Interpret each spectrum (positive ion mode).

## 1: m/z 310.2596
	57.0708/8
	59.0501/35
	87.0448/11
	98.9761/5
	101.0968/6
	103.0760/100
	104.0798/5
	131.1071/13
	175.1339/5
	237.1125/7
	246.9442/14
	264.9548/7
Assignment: C15H36NO5+; most likely C15H32O5 as [M+NH4]+. No structure assigned. Likely class: Organooxygen compounds. Eluted at 41 s.
Peak assignments: 131.1071 = C7H15O2+ | 103.0760 = C5H11O2+ | 101.0968 = C6H13O+ | 87.0448 = C4H7O2+ | 59.0501 = C3H7O+ | 57.0708 = C4H9+
Possible structures for C15H32O5 [M+NH4]+ (probability): CCCCOCCOCCOCOCCOCCCC (in silico): 19% | none of these: 81%

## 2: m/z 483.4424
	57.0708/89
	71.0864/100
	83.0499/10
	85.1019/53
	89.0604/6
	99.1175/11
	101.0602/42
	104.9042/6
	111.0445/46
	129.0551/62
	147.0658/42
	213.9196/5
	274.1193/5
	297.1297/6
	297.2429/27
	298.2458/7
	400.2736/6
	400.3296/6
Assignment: C30H59O4+; most likely C30H58O4 as [M+H]+. No structure assigned. Likely class: Fatty Acyls. Eluted at 47 s.
Peak assignments: 297.2429 = C18H33O3+ | 147.0658 = C6H11O4+ | 129.0551 = C6H9O3+ | 111.0445 = C6H7O2+ | 101.0602 = C5H9O2+ | 99.1175 = C7H15+ | 85.1019 = C6H13+ | 83.0499 = C5H7O+ | 71.0864 = C5H11+ | 57.0708 = C4H9+
Possible structures for C30H58O4 [M+H]+ (probability): bis(10-methylundecyl) hexanedioate, CC(C)CCCCCCCCCOC(=O)CCCCC(=O)OCCCCCCCCCC(C)C: 24% | didodecyl hexanedioate, CCCCCCCCCCCCOC(=O)CCCCC(=O)OCCCCCCCCCCCC: 9% | bis(2-ethyldecyl) hexanedioate, CCCCCCCCC(CC)COC(=O)CCCCC(=O)OCC(CC)CCCCCCCC: 5% | bis(2-butyloctyl) hexanedioate, CCCCCCC(CCCC)COC(=O)CCCCC(=O)OCC(CCCC)CCCCCC: 4% | none of these: 58%

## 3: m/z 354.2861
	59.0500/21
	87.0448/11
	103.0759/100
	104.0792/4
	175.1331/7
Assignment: C17H40NO6+; most likely C17H36O6 as [M+NH4]+. No structure assigned. Likely class: Organooxygen compounds. Eluted at 58 s.
Peak assignments: 175.1331 = C9H19O3+ | 103.0759 = C5H11O2+ | 87.0448 = C4H7O2+ | 59.0500 = C3H7O+
Possible structures for C17H36O6 [M+NH4]+ (probability): CCCCOCCOCCOCOCCOCCOCCCC: 42% | none of these: 58%

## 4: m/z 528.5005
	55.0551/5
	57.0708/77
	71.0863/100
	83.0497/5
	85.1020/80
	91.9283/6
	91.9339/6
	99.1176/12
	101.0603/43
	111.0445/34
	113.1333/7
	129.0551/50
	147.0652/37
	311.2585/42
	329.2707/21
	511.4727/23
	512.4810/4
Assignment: C32H66NO4+; most likely C32H62O4 as [M+NH4]+. No structure assigned. Likely class: Fatty Acyls. Eluted at 72 s.
Peak assignments: 511.4727 = C32H63O4+ | 329.2707 = C19H37O4+ | 147.0652 = C6H11O4+ | 129.0551 = C6H9O3+ | 113.1333 = C8H17+ | 111.0445 = C6H7O2+ | 101.0603 = C5H9O2+ | 99.1176 = C7H15+ | 85.1020 = C6H13+ | 83.0497 = C5H7O+ | 71.0863 = C5H11+ | 57.0708 = C4H9+ | 55.0551 = C4H7+
Possible structures for C32H62O4 [M+NH4]+ (probability): bis(11-methyldodecyl) hexanedioate, CC(C)CCCCCCCCCCOC(=O)CCCCC(=O)OCCCCCCCCCCC(C)C: 23% | ditridecyl hexanedioate, CCCCCCCCCCCCCOC(=O)CCCCC(=O)OCCCCCCCCCCCCC: 6% | bis(3-butylnonyl) hexanedioate, CCCCCCC(CCCC)CCOC(=O)CCCCC(=O)OCCC(CCCC)CCCCCC: 5% | none of these: 66%

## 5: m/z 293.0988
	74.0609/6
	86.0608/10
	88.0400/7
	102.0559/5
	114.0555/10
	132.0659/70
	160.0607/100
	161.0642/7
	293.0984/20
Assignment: [M+H]+ of EDTA (C10H16N2O8); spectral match. C(=O)(O)CN(CCN(CC(=O)O)CC(=O)O)CC(=O)O. Class: Organic acids and derivatives / Carboxylic acids and derivatives. Eluted at 95 s.
Peak assignments: 293.0984 = C10H17N2O8+ (precursor) | 160.0607 = C6H10NO4+ (*CCN(CC(=O)O)CC(=O)O) | 132.0659 = C5H10NO3+ | 114.0555 = C5H8NO2+ | 102.0559 = C4H8NO2+ | 88.0400 = C3H6NO2+ | 86.0608 = C4H8NO+ | 74.0609 = C3H8NO+

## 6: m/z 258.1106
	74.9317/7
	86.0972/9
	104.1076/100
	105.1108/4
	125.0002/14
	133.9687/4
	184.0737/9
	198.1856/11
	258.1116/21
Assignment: [M]+, C8H21NO6P, C[N+](C)(C)CCOP(=O)(O)OCC(O)CO, Glycero-3-phosphocholine [level 2]. Class: Lipids and lipid-like molecules / Glycerophospholipids. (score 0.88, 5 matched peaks). Eluted at 95 s.
Peak assignments: 258.1116 = C8H21NO6P+ (precursor) | 184.0737 = C5H15NO4P+ | 125.0002 = C2H6O4P+ | 104.1076 = C5H14NO+ | 86.0972 = C5H12N+

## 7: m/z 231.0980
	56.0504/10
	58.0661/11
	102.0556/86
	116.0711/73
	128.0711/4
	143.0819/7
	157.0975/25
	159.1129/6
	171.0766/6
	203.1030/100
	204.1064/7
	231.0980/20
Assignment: C9H15N2O5+; most likely C9H14N2O5 as [M+H]+. No structure assigned. Likely class: Carboxylic acids and derivatives. Eluted at 97 s.
Peak assignments: 231.0980 = C9H15N2O5+ (precursor) | 203.1030 = C8H15N2O4+ | 171.0766 = C7H11N2O3+ | 159.1129 = C7H15N2O2+ | 157.0975 = C7H13N2O2+ | 143.0819 = C6H11N2O2+ | 128.0711 = C6H10NO2+ | 116.0711 = C5H10NO2+ | 102.0556 = C4H8NO2+ | 58.0661 = C3H8N+ | 56.0504 = C3H6N+

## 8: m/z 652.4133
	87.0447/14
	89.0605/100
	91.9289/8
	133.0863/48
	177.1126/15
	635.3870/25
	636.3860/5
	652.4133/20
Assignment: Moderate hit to HO-PEG14-OH, OCCOCCOCCOCCOCCOCCOCCOCCOCCOCCOCCOCCOCCOCCO; C28H58O15 as [M+NH4]+. The formula is firmer than the structure. Eluted at 97 s.
Peak assignments: 652.4133 = C28H62NO15+ (precursor) | 636.3860 = C27H58NO15+ | 635.3870 = C28H59O15+ | 177.1126 = C8H17O4+ | 133.0863 = C6H13O3+ | 89.0605 = C4H9O2+ | 87.0447 = C4H7O2+

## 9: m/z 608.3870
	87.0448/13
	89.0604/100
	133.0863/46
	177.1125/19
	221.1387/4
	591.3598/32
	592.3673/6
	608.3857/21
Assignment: [M+NH4]+ of C26H54O14. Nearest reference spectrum HO-PEG13-OH, OCCOCCOCCOCCOCCOCCOCCOCCOCCOCCOCCOCCOCCO; the fit is partial, so an isomer is as likely. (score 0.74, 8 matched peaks). Eluted at 97 s.
Peak assignments: 608.3857 = C26H58NO14+ (precursor) | 221.1387 = C10H21O5+ | 177.1125 = C8H17O4+ | 133.0863 = C6H13O3+ | 89.0604 = C4H9O2+ | 87.0448 = C4H7O2+

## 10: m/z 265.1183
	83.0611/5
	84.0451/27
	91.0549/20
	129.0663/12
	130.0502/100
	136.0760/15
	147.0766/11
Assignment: Level 2: Phenylacetylglutamine | C13H16N2O4 | [M+H]+ | C(CC(NC(=O)Cc1ccccc1)C(=O)O)C(N)=O. Belongs to Organic acids and derivatives / Carboxylic acids and derivatives. Eluted at 98 s.
Peak assignments: 147.0766 = C5H11N2O3+ (*NC(CCC(N)=O)C(=O)O) | 136.0760 = C8H10NO+ (*NC(=O)Cc1ccccc1) | 130.0502 = C5H8NO3+ (*C(CCC(N)=O)C(=O)O) | 129.0663 = C5H9N2O2+ | 91.0549 = C7H7+ benzyl/tropylium | 84.0451 = C4H6NO+ | 83.0611 = C4H7N2+

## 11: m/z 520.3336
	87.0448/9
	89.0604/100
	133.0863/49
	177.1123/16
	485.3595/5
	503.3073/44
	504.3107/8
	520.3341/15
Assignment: [M+NH4]+ of C22H46O12. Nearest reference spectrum undecaethylene glycol, OCCOCCOCCOCCOCCOCCOCCOCCOCCOCCOCCO; the fit is partial, so an isomer is as likely. Compound class: Organic oxygen compounds / Organooxygen compounds. Eluted at 99 s.
Peak assignments: 520.3341 = C22H50NO12+ (precursor) | 503.3073 = C22H47O12+ | 177.1123 = C8H17O4+ | 133.0863 = C6H13O3+ | 89.0604 = C4H9O2+ | 87.0448 = C4H7O2+

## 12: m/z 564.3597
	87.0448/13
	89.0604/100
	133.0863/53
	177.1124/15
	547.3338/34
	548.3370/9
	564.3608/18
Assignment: [M+NH4]+ of dodecaethylene glycol (C24H50O13); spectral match. OCCOCCOCCOCCOCCOCCOCCOCCOCCOCCOCCOCCO. Belongs to Organic oxygen compounds / Organooxygen compounds. Eluted at 99 s.
Peak assignments: 564.3608 = C24H54NO13+ (precursor) | 547.3338 = C24H51O13+ | 177.1124 = C8H17O4+ (*CCOCCOCCOCCO) | 133.0863 = C6H13O3+ (*CCOCCOCCO) | 89.0604 = C4H9O2+ (*CCOCCO) | 87.0448 = C4H7O2+

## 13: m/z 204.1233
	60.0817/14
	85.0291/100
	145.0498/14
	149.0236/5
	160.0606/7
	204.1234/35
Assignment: Acetylcarnitine, C9H18NO4, [M]+, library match (level 2). SMILES C[N+](C)(C)CC(CC(=O)O)OC(C)=O In shorthand, CAR 2:0. Stereochemistry is not determined. Class: Lipids and lipid-like molecules / Fatty Acyls. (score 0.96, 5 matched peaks). Eluted at 99 s.
Peak assignments: 204.1234 = C9H18NO4+ (precursor) | 145.0498 = C6H9O4+ (*CC(CC(=O)O)OC(C)=O) | 85.0291 = C4H5O2+ acylcarnitine marker | 60.0817 = C3H10N+ protonated trimethylamine

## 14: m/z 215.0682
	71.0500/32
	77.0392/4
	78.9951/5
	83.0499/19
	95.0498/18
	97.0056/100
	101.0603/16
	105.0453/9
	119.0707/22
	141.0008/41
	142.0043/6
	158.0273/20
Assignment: C6H16O6P+; most likely C6H15O6P as [M+H]+. No structure assigned. Likely class: Organic phosphonic acids and derivatives. Eluted at 100 s.
Peak assignments: 119.0707 = C5H11O3+ | 101.0603 = C5H9O2+ | 97.0056 = CH6O3P+ | 95.0498 = C6H7O+ | 83.0499 = C5H7O+ | 77.0392 = C6H5+ | 71.0500 = C4H7O+
Possible structures for C6H15O6P [M+H]+ (probability): CP(=O)(O)OCC(CO)(CO)CO (in silico): 19% | CC(O)(CO)C(O)COP(C)(=O)O: 3% | none of these: 78%

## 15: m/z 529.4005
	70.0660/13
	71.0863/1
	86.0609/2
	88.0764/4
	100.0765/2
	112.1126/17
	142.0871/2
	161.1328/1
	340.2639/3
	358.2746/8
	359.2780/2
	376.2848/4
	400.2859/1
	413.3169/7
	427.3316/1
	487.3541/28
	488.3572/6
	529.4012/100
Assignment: Putatively Rocuronium (C32H53N2O4, [M]+): C=CC[N+]1(C2CC3C4CCC5CC(O)C(N6CCOCC6)CC5(C)C4CCC3(C)C2OC(C)=O)CCCC1 Stereochemistry is not determined. Belongs to Steroids and steroid derivatives. Eluted at 100 s.
Peak assignments: 529.4012 = C32H53N2O4+ (precursor) | 487.3541 = C29H47N2O4+ | 413.3169 = C26H41N2O2+ | 400.2859 = C25H38NO3+ | 376.2848 = C23H38NO3+ | 358.2746 = C23H36NO2+ | 340.2639 = C23H34NO+ | 161.1328 = C12H17+ | 142.0871 = C7H12NO2+ | 112.1126 = C7H14N+ | 100.0765 = C5H10NO+ methylene-morpholinium | 88.0764 = C4H10NO+ (*N1CCOCC1) | 86.0609 = C4H8NO+ (*N1CCOCC1) | 70.0660 = C4H8N+ pyrrolinium (proline/pyrrolidine immonium)

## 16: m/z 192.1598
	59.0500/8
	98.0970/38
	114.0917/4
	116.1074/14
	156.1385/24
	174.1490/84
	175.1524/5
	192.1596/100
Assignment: [M+H]+, C9H21NO3, CC(O)CN(CC(C)O)CC(C)O, Triisopropanolamine [level 2]. Eluted at 100 s.
Peak assignments: 192.1596 = C9H22NO3+ (precursor) | 174.1490 = C9H20NO2+ | 156.1385 = C9H18NO+ | 116.1074 = C6H14NO+ | 114.0917 = C6H12NO+ | 98.0970 = C6H12N+ | 59.0500 = C3H7O+

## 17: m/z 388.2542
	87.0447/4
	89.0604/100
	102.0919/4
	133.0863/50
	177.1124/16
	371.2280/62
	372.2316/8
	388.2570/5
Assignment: [M+NH4]+ of C16H34O9: Octaethylene glycol, OCCOCCOCCOCCOCCOCCOCCOCCO. Likely class: Organooxygen compounds. Eluted at 101 s.
Peak assignments: 388.2570 = C16H38NO9+ (precursor) | 371.2280 = C16H35O9+ | 177.1124 = C8H17O4+ (*CCOCCOCCOCCO) | 133.0863 = C6H13O3+ (*CCOCCOCCO) | 89.0604 = C4H9O2+ (*CCOCCO) | 87.0447 = C4H7O2+
Possible structures for C16H34O9 [M+NH4]+ (probability): Octaethylene glycol, OCCOCCOCCOCCOCCOCCOCCOCCO: 91% | none of these: 9%

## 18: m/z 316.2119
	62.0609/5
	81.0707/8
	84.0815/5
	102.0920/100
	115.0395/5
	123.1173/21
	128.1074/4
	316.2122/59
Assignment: C16H30NO5+; most likely C16H29NO5 as [M+H]+. No structure assigned. Likely class: Fatty Acyls. Eluted at 101 s.
Peak assignments: 316.2122 = C16H30NO5+ (precursor) | 128.1074 = C7H14NO+ | 123.1173 = C9H15+ | 115.0395 = C5H7O3+ | 102.0920 = C5H12NO+ | 84.0815 = C5H10N+ | 81.0707 = C6H9+ | 62.0609 = C2H8NO+
Possible structures for C16H29NO5 [M+H]+ (probability): COC(=O)CCC(=O)OCCN1C(C)(C)CC(O)CC1(C)C: 11% | CC1(C)CC(OC(=O)CCCC(=O)O)CC(C)(C)N1CCO (in silico): 3% | COC(=O)CCC(=O)OC1CC(C)(C)N(CCO)C(C)(C)C1 (in silico): 3% | none of these: 83%

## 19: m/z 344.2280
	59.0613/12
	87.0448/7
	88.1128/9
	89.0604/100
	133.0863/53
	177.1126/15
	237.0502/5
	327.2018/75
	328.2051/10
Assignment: [M+NH4]+ of C14H30O8: heptaethylene glycol, OCCOCCOCCOCCOCCOCCOCCO. Likely class: Organooxygen compounds. Eluted at 102 s.
Peak assignments: 327.2018 = C14H31O8+ | 177.1126 = C8H17O4+ (*CCOCCOCCOCCO) | 133.0863 = C6H13O3+ (*CCOCCOCCO) | 89.0604 = C4H9O2+ (*CCOCCO) | 87.0448 = C4H7O2+
Possible structures for C14H30O8 [M+NH4]+ (probability): heptaethylene glycol, OCCOCCOCCOCCOCCOCCOCCO: 94% | none of these: 6%

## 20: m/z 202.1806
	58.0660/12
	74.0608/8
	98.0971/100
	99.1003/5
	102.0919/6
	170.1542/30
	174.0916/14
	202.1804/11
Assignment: C11H24NO2+; most likely C11H23NO2 as [M+H]+. No structure assigned. Eluted at 104 s.
Peak assignments: 202.1804 = C11H24NO2+ (precursor) | 170.1542 = C10H20NO+ | 102.0919 = C5H12NO+ | 98.0971 = C6H12N+ | 74.0608 = C3H8NO+ | 58.0660 = C3H8N+

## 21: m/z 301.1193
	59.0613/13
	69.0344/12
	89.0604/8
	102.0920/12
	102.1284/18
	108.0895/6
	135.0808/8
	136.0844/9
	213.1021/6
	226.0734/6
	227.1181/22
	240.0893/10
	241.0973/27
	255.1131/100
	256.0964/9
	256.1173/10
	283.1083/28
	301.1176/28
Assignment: C16H17N2O4+; most likely C16H16N2O4 as [M+H]+. No structure assigned. Eluted at 105 s.
Peak assignments: 301.1176 = C16H17N2O4+ (precursor) | 283.1083 = C16H15N2O3+ | 256.0964 = C15H14NO3+ | 255.1131 = C15H15N2O2+ | 241.0973 = C14H13N2O2+ | 240.0893 = C14H12N2O2+• | 227.1181 = C14H15N2O+ | 213.1021 = C13H13N2O+ | 135.0808 = C9H11O+ | 69.0344 = C4H5O+ | 59.0613 = C2H7N2+

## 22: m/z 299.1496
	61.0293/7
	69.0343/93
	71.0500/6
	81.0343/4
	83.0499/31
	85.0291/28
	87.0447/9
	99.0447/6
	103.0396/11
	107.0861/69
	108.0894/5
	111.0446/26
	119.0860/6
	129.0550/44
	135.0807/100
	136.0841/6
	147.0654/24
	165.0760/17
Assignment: C15H23O6+; most likely C15H22O6 as [M+H]+. No structure assigned. Eluted at 106 s.
Peak assignments: 165.0760 = C6H13O5+ | 147.0654 = C6H11O4+ | 135.0807 = C9H11O+ | 129.0550 = C6H9O3+ | 119.0860 = C9H11+ | 111.0446 = C6H7O2+ | 107.0861 = C8H11+ | 103.0396 = C4H7O3+ | 99.0447 = C5H7O2+ | 87.0447 = C4H7O2+ | 85.0291 = C4H5O2+ | 83.0499 = C5H7O+ | 81.0343 = C5H5O+ | 71.0500 = C4H7O+ | 69.0343 = C4H5O+ | 61.0293 = C2H5O2+
Possible structures for C15H22O6 [M+H]+ (probability): Cc1ccc(C2OCC(O)C(C(O)C(O)CO)O2)cc1C: 14% | Cc1ccc(C2OC(CO)C(O)C(C(O)CO)O2)cc1C: 11% | Cc1ccc(C2OCC(O)C(C(O)C(O)CO)O2)c(C)c1: 5% | none of these: 70%

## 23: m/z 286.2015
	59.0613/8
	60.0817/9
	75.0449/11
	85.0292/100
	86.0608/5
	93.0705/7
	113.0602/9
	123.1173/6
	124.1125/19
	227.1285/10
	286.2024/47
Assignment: CAR 8:1, C15H27NO4, [M+H]+; acylcarnitine by its class-specific fragments. Eluted at 109 s.
Peak assignments: 286.2024 = C15H28NO4+ (precursor) | 227.1285 = C12H19O4+ | 124.1125 = C8H14N+ | 123.1173 = C9H15+ | 113.0602 = C6H9O2+ | 93.0705 = C7H9+ | 86.0608 = C4H8NO+ | 85.0292 = C4H5O2+ | 75.0449 = C3H7O2+ | 60.0817 = C3H10N+

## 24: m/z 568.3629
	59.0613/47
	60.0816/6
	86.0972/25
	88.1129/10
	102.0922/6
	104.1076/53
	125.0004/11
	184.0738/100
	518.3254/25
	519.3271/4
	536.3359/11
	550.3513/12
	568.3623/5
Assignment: C27H55NO9P+; most likely C27H54NO9P as [M+H]+. No structure assigned. Likely class: Glycerophospholipids. Eluted at 110 s.
Peak assignments: 568.3623 = C27H55NO9P+ (precursor) | 550.3513 = C27H53NO8P+ | 536.3359 = C26H51NO8P+ | 518.3254 = C26H49NO7P+ | 184.0738 = C5H15NO4P+ | 125.0004 = C2H6O4P+ | 104.1076 = C5H14NO+ | 102.0922 = C5H12NO+ | 88.1129 = C5H14N+ | 86.0972 = C5H12N+ | 60.0816 = C3H10N+
Possible structures for C27H54NO9P [M+H]+ (probability): COC(=O)CCCCCCCCCCCCCCCCC(=O)OCC(O)COP(=O)([O-])OCC[N+](C)(C)C (in silico): 14% | none of these: 86%

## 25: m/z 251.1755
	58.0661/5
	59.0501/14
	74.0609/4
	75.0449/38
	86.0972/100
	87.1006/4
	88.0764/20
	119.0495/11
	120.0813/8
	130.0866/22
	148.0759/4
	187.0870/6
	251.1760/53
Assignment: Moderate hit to Lidocaine-N-Oxide, CC[N+]([O-])(CC)CC(=O)Nc1c(C)cccc1C; C14H22N2O2 as [M+H]+. The formula is firmer than the structure. Compound class: Organic acids and derivatives > Carboxylic acids and derivatives. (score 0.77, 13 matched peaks). Eluted at 111 s.
Peak assignments: 251.1760 = C14H23N2O2+ (precursor) | 148.0759 = C9H10NO+ | 130.0866 = C6H12NO2+ | 120.0813 = C8H10N+ | 88.0764 = C4H10NO+ | 86.0972 = C5H12N+ | 74.0609 = C3H8NO+ | 58.0661 = C3H8N+

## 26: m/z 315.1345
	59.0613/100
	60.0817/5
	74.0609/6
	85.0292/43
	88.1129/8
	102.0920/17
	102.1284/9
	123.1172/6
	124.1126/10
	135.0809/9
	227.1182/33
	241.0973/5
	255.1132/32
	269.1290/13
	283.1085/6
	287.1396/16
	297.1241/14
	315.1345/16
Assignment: Ion formula C17H19N2O4+; adduct and structure open. Eluted at 111 s.
Peak assignments: 315.1345 = C17H19N2O4+ (precursor) | 297.1241 = C17H17N2O3+ | 287.1396 = C16H19N2O3+ | 283.1085 = C16H15N2O3+ | 269.1290 = C16H17N2O2+ | 255.1132 = C15H15N2O2+ | 241.0973 = C14H13N2O2+ | 227.1182 = C14H15N2O+ | 135.0809 = C9H11O+ | 124.1126 = C8H14N+ | 123.1172 = C9H15+ | 102.0920 = C5H12NO+ | 85.0292 = C4H5O2+ | 74.0609 = C3H8NO+ | 60.0817 = C3H10N+ | 59.0613 = C2H7N2+

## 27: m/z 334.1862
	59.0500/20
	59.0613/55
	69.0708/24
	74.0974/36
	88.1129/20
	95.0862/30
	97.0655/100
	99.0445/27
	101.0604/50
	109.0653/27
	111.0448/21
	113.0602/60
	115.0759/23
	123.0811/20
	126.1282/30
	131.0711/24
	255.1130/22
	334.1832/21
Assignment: Ion formula C15H28NO7+; adduct and structure open. Eluted at 113 s.
Peak assignments: 255.1130 = C12H17NO5+• | 131.0711 = C6H11O3+ | 123.0811 = C8H11O+ | 115.0759 = C6H11O2+ | 113.0602 = C6H9O2+ | 111.0448 = C6H7O2+ | 109.0653 = C7H9O+ | 101.0604 = C5H9O2+ | 99.0445 = C5H7O2+ | 97.0655 = C6H9O+ | 95.0862 = C7H11+ | 69.0708 = C5H9+ | 59.0500 = C3H7O+

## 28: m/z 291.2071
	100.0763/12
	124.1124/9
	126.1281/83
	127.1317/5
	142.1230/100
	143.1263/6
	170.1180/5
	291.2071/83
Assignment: C17H27N2O2+; most likely C17H26N2O2 as [M+H]+. No structure assigned. Eluted at 114 s.
Peak assignments: 291.2071 = C17H27N2O2+ (precursor) | 170.1180 = C9H16NO2+ | 142.1230 = C8H16NO+ | 126.1281 = C8H16N+ | 124.1124 = C8H14N+ | 100.0763 = C5H10NO+
Possible structures for C17H26N2O2 [M+H]+ (probability): 3-Hydroxy Ropivacaine, CCCN1CCCCC1C(=O)Nc1c(C)ccc(O)c1C: 9% | CCC[N+]1([O-])CCCCC1C(=O)Nc1c(C)cccc1C (in silico): 4% | none of these: 87%

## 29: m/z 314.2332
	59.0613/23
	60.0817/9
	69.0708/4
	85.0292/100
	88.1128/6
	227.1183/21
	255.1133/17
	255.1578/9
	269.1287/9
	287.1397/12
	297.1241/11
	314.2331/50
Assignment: Ion formula C17H32NO4+; adduct and structure open. Likely class: Fatty Acyls. Eluted at 115 s.
Peak assignments: 314.2331 = C17H32NO4+ (precursor) | 88.1128 = C5H14N+ | 85.0292 = C4H5O2+ | 69.0708 = C5H9+ | 60.0817 = C3H10N+

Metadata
Species: Homo sapiens
Acquired on: Q-Exactive
Preparation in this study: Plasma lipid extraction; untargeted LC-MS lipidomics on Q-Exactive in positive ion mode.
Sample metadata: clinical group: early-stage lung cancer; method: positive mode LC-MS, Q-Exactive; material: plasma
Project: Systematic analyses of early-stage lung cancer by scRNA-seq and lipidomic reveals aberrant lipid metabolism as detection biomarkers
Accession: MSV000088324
